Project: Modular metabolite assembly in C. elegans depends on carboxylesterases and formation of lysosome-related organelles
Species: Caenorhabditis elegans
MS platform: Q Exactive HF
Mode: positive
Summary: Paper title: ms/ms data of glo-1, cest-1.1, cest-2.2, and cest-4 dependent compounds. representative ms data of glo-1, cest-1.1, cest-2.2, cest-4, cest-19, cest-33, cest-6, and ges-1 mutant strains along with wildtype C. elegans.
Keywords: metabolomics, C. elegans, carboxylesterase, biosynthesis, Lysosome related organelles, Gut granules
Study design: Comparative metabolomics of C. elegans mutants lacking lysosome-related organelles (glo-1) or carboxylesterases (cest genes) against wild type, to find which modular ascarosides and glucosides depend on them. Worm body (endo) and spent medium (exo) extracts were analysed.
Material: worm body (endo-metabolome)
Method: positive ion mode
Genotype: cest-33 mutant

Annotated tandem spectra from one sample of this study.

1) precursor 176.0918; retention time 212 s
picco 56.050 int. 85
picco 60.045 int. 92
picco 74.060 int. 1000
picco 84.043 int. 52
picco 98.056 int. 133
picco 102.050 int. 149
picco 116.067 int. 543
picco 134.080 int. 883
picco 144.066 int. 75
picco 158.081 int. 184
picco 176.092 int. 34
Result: Likely formula C7H13NO4 ([M+H]+, ion C7H14NO4+). Likely class: Carboxylic acids and derivatives. Estimated probability 0.99.
Assigned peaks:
176.092: C7H14NO4+ (precursor)
158.081: C7H12NO3+ (loss of H2O)
144.066: C6H10NO3+ (loss of CH4O)
134.080: C5H12NO3+ (loss of C2H2O)
84.043: C4H6NO+ (loss of C3H8O3)
74.060: C3H8NO+ (loss of C4H6O3)
60.045: C2H6NO+ (loss of C5H8O3)
56.050: C3H6N+ (loss of C4H8O4)

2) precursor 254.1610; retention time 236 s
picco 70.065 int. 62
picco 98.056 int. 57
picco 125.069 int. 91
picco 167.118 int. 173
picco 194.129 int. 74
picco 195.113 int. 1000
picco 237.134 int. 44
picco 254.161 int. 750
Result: Likely formula C11H19N5O2 ([M+H]+, ion C11H20N5O2+). Likely class: Carboxylic acids and derivatives. Estimated probability 0.98.
Ranked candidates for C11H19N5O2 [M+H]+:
Verpacamide A, NC(N)=NCCCC1NC(=O)C2CCCN2C1=O: 43%
other: 57%
Assigned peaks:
254.161: C11H20N5O2+ (precursor)
195.113: C10H15N2O2+ (loss of CH5N3)
194.129: C10H16N3O+ (loss of CH4N2O)
167.118: C9H15N2O+ (loss of C2H5N3O)
70.065: C4H8N+ (loss of C7H12N4O2)

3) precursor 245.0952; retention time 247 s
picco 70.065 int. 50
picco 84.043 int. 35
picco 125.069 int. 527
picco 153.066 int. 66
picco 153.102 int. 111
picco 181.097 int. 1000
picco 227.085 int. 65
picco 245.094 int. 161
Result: Likely formula C10H16N2O3S ([M+H]+, ion C10H17N2O3S+). Likely class: Carboxylic acids and derivatives. Estimated probability 0.97.
Ranked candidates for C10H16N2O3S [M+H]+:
Cyclo(L-Pro-OMet), C[S+]([O-])CCC1NC(=O)C2CCCN2C1=O: 48%
other: 52%
Assigned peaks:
245.094: C10H17N2O3S+ (precursor)
227.085: C10H15N2O2S+ (loss of H2O)
181.097: C9H13N2O2+ (loss of CH4OS)
153.102: C8H13N2O+ (loss of C2H4O2S)
153.066: C7H9N2O2+ (loss of C3H8OS)
70.065: C4H8N+ (loss of C6H9NO3S)

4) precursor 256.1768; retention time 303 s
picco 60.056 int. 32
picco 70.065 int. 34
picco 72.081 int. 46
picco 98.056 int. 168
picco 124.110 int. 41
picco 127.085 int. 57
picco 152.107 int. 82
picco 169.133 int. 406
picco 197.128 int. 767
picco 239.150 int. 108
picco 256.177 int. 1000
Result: Likely formula C11H21N5O2 ([M+H]+, ion C11H22N5O2+). Likely class: Carboxylic acids and derivatives. Estimated probability 0.99.
Ranked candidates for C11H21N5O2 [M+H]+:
CC(C)C1NC(=O)C(CCCNC(=N)N)NC1=O (in silico): 20%
other: 80%
Assigned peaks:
256.177: C11H22N5O2+ (precursor)
239.150: C11H19N4O2+ (loss of NH3)
197.128: C10H17N2O2+ (loss of CH5N3)
169.133: C9H17N2O+ (loss of C2H5N3O)
152.107: C9H14NO+ (loss of C2H8N4O)
72.081: C4H10N+ (loss of C7H12N4O2)
70.065: C4H8N+ (loss of C7H14N4O2)

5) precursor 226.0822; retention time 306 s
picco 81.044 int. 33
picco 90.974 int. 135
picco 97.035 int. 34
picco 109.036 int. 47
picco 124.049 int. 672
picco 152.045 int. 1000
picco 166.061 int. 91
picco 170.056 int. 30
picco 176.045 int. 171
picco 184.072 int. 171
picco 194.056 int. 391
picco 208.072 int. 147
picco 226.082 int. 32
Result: Likely formula C9H11N3O4 ([M+H]+, ion C9H12N3O4+). Estimated probability 0.98.
Assigned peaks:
226.082: C9H12N3O4+ (precursor)
208.072: C9H10N3O3+ (loss of H2O)
194.056: C8H8N3O3+ (loss of CH4O)
184.072: C7H10N3O3+ (loss of C2H2O)
176.045: C8H6N3O2+ (loss of CH6O2)
166.061: C7H8N3O2+ (loss of C2H4O2)
152.045: C6H6N3O2+ (loss of C3H6O2)

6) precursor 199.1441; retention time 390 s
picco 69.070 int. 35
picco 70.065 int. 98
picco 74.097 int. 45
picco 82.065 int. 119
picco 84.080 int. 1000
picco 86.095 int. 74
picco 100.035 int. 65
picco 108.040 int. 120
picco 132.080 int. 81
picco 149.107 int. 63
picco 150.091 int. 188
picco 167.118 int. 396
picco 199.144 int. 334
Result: The ion is C10H19N2O2+. Estimated probability 0.98.
Assigned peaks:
199.144: C10H19N2O2+ (precursor)
167.118: C9H15N2O+ (loss of CH4O)
150.091: C9H12NO+ (loss of CH7NO)
149.107: C9H13N2+ (loss of CH6O2)
132.080: C9H10N+ (loss of CH9NO2)
86.095: C5H12N+ (loss of C5H7NO2)
84.080: C5H10N+ (loss of C5H9NO2)
82.065: C5H8N+ (loss of C5H11NO2)
74.097: C4H12N+ (loss of C6H7NO2)
70.065: C4H8N+ (loss of C6H11NO2)

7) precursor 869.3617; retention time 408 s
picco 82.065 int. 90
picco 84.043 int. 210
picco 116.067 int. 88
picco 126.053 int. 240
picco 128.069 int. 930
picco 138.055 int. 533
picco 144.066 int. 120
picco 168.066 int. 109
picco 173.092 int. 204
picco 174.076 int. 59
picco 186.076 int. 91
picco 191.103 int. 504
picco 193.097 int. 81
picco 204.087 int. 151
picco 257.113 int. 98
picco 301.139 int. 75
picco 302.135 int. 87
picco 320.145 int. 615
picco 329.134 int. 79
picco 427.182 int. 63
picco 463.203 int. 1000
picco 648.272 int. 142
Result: Likely formula C34H56N6O20 ([M+H]+, ion C34H57N6O20+). Likely class: Saccharolipids. Estimated probability 0.95.
Ranked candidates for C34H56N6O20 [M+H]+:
(NAG)(NAM)-Aem, CC(=O)NC1C(OC2C(CO)OC(O)C(NC(C)=O)C2OC(C)C(=O)NC(C)C(=O)NC(CCC(=O)NC(CCCC(N)C(=O)O)C(=O)O)C(=O)O)OC(CO)C(O)C1O: 10%
CC(=O)NC1C(OC2C(CO)OC(O)C(NC(C)=O)C2OC(C)C(=O)NC(C)C(=O)NC(CCC(=O)O)C(=O)NC(CCCC(N)C(=O)O)C(=O)O)OC(CO)C(O)C1O: 3%
other: 87%
Assigned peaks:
648.272: C31H42N3O12+
329.134: C15H17N6O3+
301.139: C14H17N6O2+
257.113: C12H13N6O+
204.087: C9H10N5O+
193.097: C10H13N2O2+
173.092: C7H13N2O3+
168.066: C8H10NO3+
144.066: C6H10NO3+
138.055: C7H8NO2+
126.053: C4H6N4O+•
84.043: C4H6NO+
82.065: C5H8N+

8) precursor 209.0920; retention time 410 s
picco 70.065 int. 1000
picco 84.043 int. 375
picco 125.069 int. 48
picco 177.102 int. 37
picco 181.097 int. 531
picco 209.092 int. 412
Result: The ion is C10H13N2O3+. Likely class: Carboxylic acids and derivatives. Estimated probability 1.00.
Ranked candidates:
1,7-diazatricyclo[7.3.0.03,7]dodecane-2,6,8-trione, O=C1C2CCC(=O)N2C(=O)C2CCCN12 as [M+H]+: 21%
Cyclo(Pro-Glu), O=C(O)CCC1NC(=O)C2CCCN2C1=O as [M+H-H2O]+: 10%
PyroGlu-Pro, O=C1CCC(C(=O)N2CCCC2C(=O)O)N1 as [M+H-H2O]+: 6%
other: 63%
Assigned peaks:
209.092: C10H13N2O3+ (precursor)
181.097: C9H13N2O2+ (loss of CO)
84.043: C4H6NO+ (loss of C6H7NO2)
70.065: C4H8N+ (loss of C6H5NO3)

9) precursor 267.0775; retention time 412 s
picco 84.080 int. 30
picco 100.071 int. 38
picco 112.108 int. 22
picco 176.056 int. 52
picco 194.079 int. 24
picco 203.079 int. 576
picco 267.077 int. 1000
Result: Likely formula C10H16N2O3S ([M+Na]+, ion C10H16N2NaO3S+). Likely class: Carboxylic acids and derivatives. This ion alone may not settle the call. Estimated probability 0.93.
Assigned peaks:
267.077: C10H16N2NaO3S+ (precursor)
203.079: C9H12N2NaO2+ (loss of CH4OS)
194.079: C8H13NNaO3+ (loss of C2H3NS)
84.080: C5H10N+ (loss of C5H6NNaO3S)

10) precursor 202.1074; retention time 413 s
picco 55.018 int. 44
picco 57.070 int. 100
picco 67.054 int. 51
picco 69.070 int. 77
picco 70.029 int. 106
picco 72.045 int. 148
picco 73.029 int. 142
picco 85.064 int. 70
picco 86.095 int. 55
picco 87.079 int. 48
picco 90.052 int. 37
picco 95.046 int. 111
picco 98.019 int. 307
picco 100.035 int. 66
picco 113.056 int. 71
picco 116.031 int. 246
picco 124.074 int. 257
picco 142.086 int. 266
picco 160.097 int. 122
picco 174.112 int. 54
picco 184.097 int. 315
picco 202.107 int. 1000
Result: The ion is C9H16NO4+. Likely class: Organooxygen compounds. Estimated probability 1.00.
Assigned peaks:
202.107: C9H16NO4+ (precursor)
184.097: C9H14NO3+ (loss of H2O)
174.112: C8H16NO3+ (loss of CO)
160.097: C7H14NO3+ (loss of C2H2O)
142.086: C7H12NO2+ (loss of C2H4O2)
86.095: C5H12N+ (loss of C4H4O4)
85.064: C5H9O+ (loss of C4H7NO3)
73.029: C3H5O2+ (loss of C6H11NO2)
72.045: C3H6NO+ (loss of C6H10O3)
70.029: C3H4NO+ (loss of C6H12O3)
69.070: C5H9+ (loss of C4H7NO4)
67.054: C5H7+ (loss of C4H9NO4)
57.070: C4H9+ (loss of C5H7NO4)
55.018: C3H3O+ (loss of C6H13NO3)

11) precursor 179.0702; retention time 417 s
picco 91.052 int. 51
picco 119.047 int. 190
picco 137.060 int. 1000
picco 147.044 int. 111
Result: The ion is C10H11O3+. Estimated probability 1.00.
Ranked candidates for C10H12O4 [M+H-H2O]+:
4Hydroxy3MEthoxyPhenylPropionic acid, COc1cc(CCC(=O)O)ccc1O: 28%
COc1ccc(CCC(=O)O)cc1O: 8%
other: 64%
Assigned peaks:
147.044: C9H7O2+ (loss of CH4O)
137.060: C8H9O2+ (loss of C2H2O)

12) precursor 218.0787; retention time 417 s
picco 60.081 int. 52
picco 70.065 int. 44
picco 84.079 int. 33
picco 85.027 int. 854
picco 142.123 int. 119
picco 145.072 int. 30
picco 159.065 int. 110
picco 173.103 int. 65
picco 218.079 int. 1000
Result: The ion is C10H13NNaO3+. This ion alone may not settle the call. Estimated probability 0.97.
Assigned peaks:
218.079: C10H13NNaO3+ (precursor)
159.065: C8H10NNaO+•
85.027: C4H5O2+ (loss of C6H8NNaO)
70.065: C4H8N+ (loss of C6H5NaO3)
60.081: C3H10N+ (loss of C7H3NaO3)

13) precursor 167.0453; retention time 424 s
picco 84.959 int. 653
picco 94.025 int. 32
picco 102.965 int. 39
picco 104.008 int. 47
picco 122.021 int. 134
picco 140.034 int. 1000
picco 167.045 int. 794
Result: Likely formula C7H6N2O3 ([M+H]+, ion C7H7N2O3+). Likely class: Pyridines and derivatives. Estimated probability 1.00.
Ranked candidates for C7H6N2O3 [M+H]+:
6-carbamoylpyridine-2-carboxylic acid, NC(=O)c1cccc(C(=O)O)n1: 12%
2-carbamoylpyridine-4-carboxylic acid, NC(=O)c1cc(C(=O)O)ccn1: 8%
other: 80%
Assigned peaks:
167.045: C7H7N2O3+ (precursor)
140.034: C6H6NO3+ (loss of HCN)

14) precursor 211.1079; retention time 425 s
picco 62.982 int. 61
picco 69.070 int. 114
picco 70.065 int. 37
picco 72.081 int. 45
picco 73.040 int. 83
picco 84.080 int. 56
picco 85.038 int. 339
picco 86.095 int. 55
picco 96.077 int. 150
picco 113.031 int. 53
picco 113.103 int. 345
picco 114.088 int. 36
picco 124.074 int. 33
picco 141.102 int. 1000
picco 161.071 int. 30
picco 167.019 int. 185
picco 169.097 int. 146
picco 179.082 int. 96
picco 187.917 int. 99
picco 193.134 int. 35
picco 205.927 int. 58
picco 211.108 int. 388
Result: The ion is C10H15N2O3+. This ion alone may not settle the call. Estimated probability 0.95.
Assigned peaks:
211.108: C10H15N2O3+ (precursor)
169.097: C8H13N2O2+ (loss of C2H2O)
141.102: C7H13N2O+ (loss of C3H2O2)
86.095: C5H12N+ (loss of C5H3NO3)
85.038: C3H5N2O+ (loss of C7H10O2)
84.080: C5H10N+ (loss of C5H5NO3)
73.040: C2H5N2O+ (loss of C8H10O2)
72.081: C4H10N+ (loss of C6H5NO3)
69.070: C5H9+ (loss of C5H6N2O3)

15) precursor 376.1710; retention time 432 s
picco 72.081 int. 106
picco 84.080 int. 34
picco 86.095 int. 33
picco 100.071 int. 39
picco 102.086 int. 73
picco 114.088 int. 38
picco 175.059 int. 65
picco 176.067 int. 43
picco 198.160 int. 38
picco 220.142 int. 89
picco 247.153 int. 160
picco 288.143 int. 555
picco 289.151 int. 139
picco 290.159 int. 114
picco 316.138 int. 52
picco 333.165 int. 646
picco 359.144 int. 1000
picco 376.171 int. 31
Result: The ion is best explained as C15H26N3O8+.
Assigned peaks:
376.171: C15H26N3O8+ (precursor)
359.144: C15H23N2O8+ (loss of NH3)
333.165: C14H25N2O7+ (loss of HNCO)
316.138: C14H22NO7+ (loss of CH4N2O)
290.159: C13H24NO6+ (loss of C2H2N2O2)
288.143: C13H22NO6+ (loss of C2H4N2O2)
247.153: C12H23O5+ (loss of C3H3N3O3)
175.059: C7H11O5+
72.081: C4H10N+

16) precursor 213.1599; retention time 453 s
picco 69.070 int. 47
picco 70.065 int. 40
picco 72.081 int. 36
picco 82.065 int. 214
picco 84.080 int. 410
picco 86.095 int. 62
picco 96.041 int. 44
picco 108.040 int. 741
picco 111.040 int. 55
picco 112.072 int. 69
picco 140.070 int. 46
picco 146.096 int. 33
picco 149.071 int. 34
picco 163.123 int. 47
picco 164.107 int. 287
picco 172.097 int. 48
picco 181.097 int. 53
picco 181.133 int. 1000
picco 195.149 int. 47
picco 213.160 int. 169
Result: The ion is C11H21N2O2+. Estimated probability 0.95.
Assigned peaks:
213.160: C11H21N2O2+ (precursor)
195.149: C11H19N2O+ (loss of H2O)
181.133: C10H17N2O+ (loss of CH4O)
164.107: C10H14NO+ (loss of CH7NO)
163.123: C10H15N2+ (loss of CH6O2)
140.070: C7H10NO2+ (loss of C4H11N)
86.095: C5H12N+ (loss of C6H9NO2)
84.080: C5H10N+ (loss of C6H11NO2)
82.065: C5H8N+ (loss of C6H13NO2)
69.070: C5H9+ (loss of C6H12N2O2)

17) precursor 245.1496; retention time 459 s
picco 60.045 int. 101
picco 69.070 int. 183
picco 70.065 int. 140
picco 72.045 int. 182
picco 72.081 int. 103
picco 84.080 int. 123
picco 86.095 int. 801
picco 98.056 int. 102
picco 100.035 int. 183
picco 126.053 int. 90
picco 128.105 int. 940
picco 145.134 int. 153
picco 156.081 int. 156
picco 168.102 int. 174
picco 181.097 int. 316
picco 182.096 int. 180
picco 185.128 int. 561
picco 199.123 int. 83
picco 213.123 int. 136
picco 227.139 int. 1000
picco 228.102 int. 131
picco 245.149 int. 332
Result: Likely formula C11H20N2O4 ([M+H]+, ion C11H21N2O4+). Likely class: Fatty Acyls. Estimated probability 0.95.
Ranked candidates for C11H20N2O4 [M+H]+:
CC(=O)NCCCCCNC(=O)CCC(=O)O (in silico): 22%
other: 78%
Assigned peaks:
245.149: C11H21N2O4+ (precursor)
227.139: C11H19N2O3+ (loss of H2O)
213.123: C10H17N2O3+ (loss of CH4O)
185.128: C9H17N2O2+ (loss of C2H4O2)
181.097: C9H13N2O2+ (loss of C2H8O2)
168.102: C9H14NO2+ (loss of C2H7NO2)
156.081: C11H10N+ (loss of H11NO4)
145.134: C7H17N2O+ (loss of C4H4O3)
86.095: C5H12N+ (loss of C6H9NO4)
84.080: C5H10N+ (loss of C6H11NO4)
72.081: C4H10N+ (loss of C7H11NO4)
72.045: C3H6NO+ (loss of C8H15NO3)
70.065: C4H8N+ (loss of C7H13NO4)
69.070: C5H9+ (loss of C6H12N2O4)
60.045: C2H6NO+ (loss of C9H15NO3)

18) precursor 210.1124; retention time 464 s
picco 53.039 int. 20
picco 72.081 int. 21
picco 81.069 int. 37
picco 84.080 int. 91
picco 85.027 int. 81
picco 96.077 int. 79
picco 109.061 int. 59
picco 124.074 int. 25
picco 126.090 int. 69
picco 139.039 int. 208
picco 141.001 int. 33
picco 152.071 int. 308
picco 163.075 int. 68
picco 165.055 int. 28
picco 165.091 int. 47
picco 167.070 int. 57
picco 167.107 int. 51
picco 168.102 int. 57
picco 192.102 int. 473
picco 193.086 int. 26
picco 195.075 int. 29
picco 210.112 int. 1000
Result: Likely formula C11H15NO3 ([M+H]+, ion C11H16NO3+). Likely class: Pyrans. Estimated probability 0.93.
Assigned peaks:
210.112: C11H16NO3+ (precursor)
193.086: C11H13O3+ (loss of NH3)
192.102: C11H14NO2+ (loss of H2O)
168.102: C9H14NO2+ (loss of C2H2O)
167.107: C10H15O2+ (loss of HNCO)
167.070: C9H11O3+ (loss of C2H5N)
165.091: C10H13O2+ (loss of CH3NO)
165.055: C9H9O3+ (loss of C2H7N)
163.075: C10H11O2+ (loss of CH5NO)
152.071: C8H10NO2+ (loss of C3H6O)
139.039: C7H7O3+ (loss of C4H9N)
85.027: C4H5O2+ (loss of C7H11NO)
84.080: C5H10N+ (loss of C6H6O3)
81.069: C6H9+ (loss of C5H7NO3)
72.081: C4H10N+ (loss of C7H6O3)
53.039: C4H5+ (loss of C7H11NO3)

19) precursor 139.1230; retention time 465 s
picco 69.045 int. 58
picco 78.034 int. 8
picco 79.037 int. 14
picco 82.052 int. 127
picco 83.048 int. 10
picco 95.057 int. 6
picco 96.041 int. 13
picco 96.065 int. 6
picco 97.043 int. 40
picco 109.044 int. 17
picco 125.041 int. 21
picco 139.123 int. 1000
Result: Likely formula C8H14N2 ([M+H]+, ion C8H15N2+). Estimated probability 0.95.
Ranked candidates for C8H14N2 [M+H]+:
2-(2-methylbutyl)-1H-imidazole, CCC(C)Cc1ncc[nH]1: 9%
1-pentylimidazole, CCCCCn1ccnc1: 3%
other: 88%
Assigned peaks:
139.123: C8H15N2+ (precursor)
69.045: C3H5N2+ (loss of C5H10)

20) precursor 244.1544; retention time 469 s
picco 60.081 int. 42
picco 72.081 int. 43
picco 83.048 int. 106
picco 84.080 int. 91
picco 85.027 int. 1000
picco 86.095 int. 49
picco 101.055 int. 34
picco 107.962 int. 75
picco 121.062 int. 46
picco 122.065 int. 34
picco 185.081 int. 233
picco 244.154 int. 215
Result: Lipid: CAR 5:1 (C12H21NO4, [M+H]+). Double-bond position and branching are not determined.
Assigned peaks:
244.154: C12H22NO4+ (precursor)
185.081: C9H13O4+ (loss of C3H9N)
86.095: C5H12N+ (loss of C7H10O4)
85.027: C4H5O2+ (loss of C8H17NO2)
84.080: C5H10N+ (loss of C7H12O4)
83.048: C5H7O+ (loss of C7H15NO3)
72.081: C4H10N+ (loss of C8H12O4)
60.081: C3H10N+ (loss of C9H12O4)

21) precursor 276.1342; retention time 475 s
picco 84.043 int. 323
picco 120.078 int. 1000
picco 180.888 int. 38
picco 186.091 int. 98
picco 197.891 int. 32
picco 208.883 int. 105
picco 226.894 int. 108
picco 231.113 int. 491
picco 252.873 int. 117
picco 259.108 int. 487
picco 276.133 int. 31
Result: The ion is C14H18N3O3+. Likely class: Carboxylic acids and derivatives. Estimated probability 1.00.
Ranked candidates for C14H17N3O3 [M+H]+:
Cyclo(S-Phe-S-Gln), NC(=O)CCC1NC(=O)C(Cc2ccccc2)NC1=O: 30%
other: 70%
Assigned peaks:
276.133: C14H18N3O3+ (precursor)
186.091: C12H12NO+ (loss of C2H6N2O2)
84.043: C4H6NO+ (loss of C10H12N2O2)

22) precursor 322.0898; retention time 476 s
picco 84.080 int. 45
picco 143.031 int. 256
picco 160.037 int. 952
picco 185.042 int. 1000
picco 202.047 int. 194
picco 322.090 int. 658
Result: Likely formula C13H17NO7 ([M+Na]+, ion C13H17NNaO7+). Estimated probability 0.98.
Ranked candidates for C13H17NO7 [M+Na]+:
anthraniloyl-O-glucose, Nc1ccccc1C(=O)OC1OC(CO)C(O)C(O)C1O: 20%
O=C(O)c1ccccc1NC1OC(CO)C(O)C(O)C1O: 7%
other: 73%
Assigned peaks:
322.090: C13H17NNaO7+ (precursor)
202.047: C9H9NNaO3+ (loss of C4H8O4)
185.042: C6H10NaO5+ (loss of C7H7NO2)
160.037: C7H7NNaO2+ (loss of C6H10O5)
143.031: C4H8NaO4+ (loss of C9H9NO3)
84.080: C5H10N+

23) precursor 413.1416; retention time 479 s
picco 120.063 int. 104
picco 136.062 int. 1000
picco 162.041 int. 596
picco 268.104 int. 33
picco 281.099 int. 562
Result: [M+H]+ of C15H20N6O8: N6-Threonylcarbamoyladenosine, CC(O)C(NC(=O)Nc1ncnc2c1ncn2C1OC(CO)C(O)C1O)C(=O)O, or an isomer much like it. Likely class: Purine nucleosides. Estimated probability 0.94.
Ranked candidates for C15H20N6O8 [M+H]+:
N6-Threonylcarbamoyladenosine, CC(O)C(NC(=O)Nc1ncnc2c1ncn2C1OC(CO)C(O)C1O)C(=O)O: 38%
other: 62%
Assigned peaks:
281.099: C12H15N3O5+•
162.041: C6H4N5O+
136.062: C5H6N5+

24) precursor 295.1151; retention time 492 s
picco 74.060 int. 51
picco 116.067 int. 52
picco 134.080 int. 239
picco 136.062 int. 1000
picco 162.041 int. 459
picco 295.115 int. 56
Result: Likely formula C11H14N6O4 ([M+H]+, ion C11H15N6O4+). Estimated probability 0.99.
Ranked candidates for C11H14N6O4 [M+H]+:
COC(=O)C(NC(=O)Nc1ncnc2nc[nH]c12)C(C)O (in silico): 21%
other: 79%
Assigned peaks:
295.115: C11H15N6O4+ (precursor)
162.041: C6H4N5O+ (loss of C5H11NO3)
136.062: C5H6N5+ (loss of C6H9NO4)
134.080: C5H12NO3+ (loss of C6H3N5O)
74.060: C3H8NO+

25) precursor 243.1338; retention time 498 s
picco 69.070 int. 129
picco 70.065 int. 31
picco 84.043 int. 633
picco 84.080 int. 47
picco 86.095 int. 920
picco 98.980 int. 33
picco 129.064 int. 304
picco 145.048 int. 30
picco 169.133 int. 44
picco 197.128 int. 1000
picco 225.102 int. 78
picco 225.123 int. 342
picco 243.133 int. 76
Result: The ion is C11H19N2O4+. This ion alone may not settle the call. Estimated probability 0.98.
Assigned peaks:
243.133: C11H19N2O4+ (precursor)
225.123: C11H17N2O3+ (loss of H2O)
197.128: C10H17N2O2+ (loss of CH2O2)
169.133: C9H17N2O+ (loss of C2H2O3)
86.095: C5H12N+ (loss of C6H7NO4)
84.080: C5H10N+ (loss of C6H9NO4)
84.043: C4H6NO+ (loss of C7H13NO3)
69.070: C5H9+ (loss of C6H10N2O4)
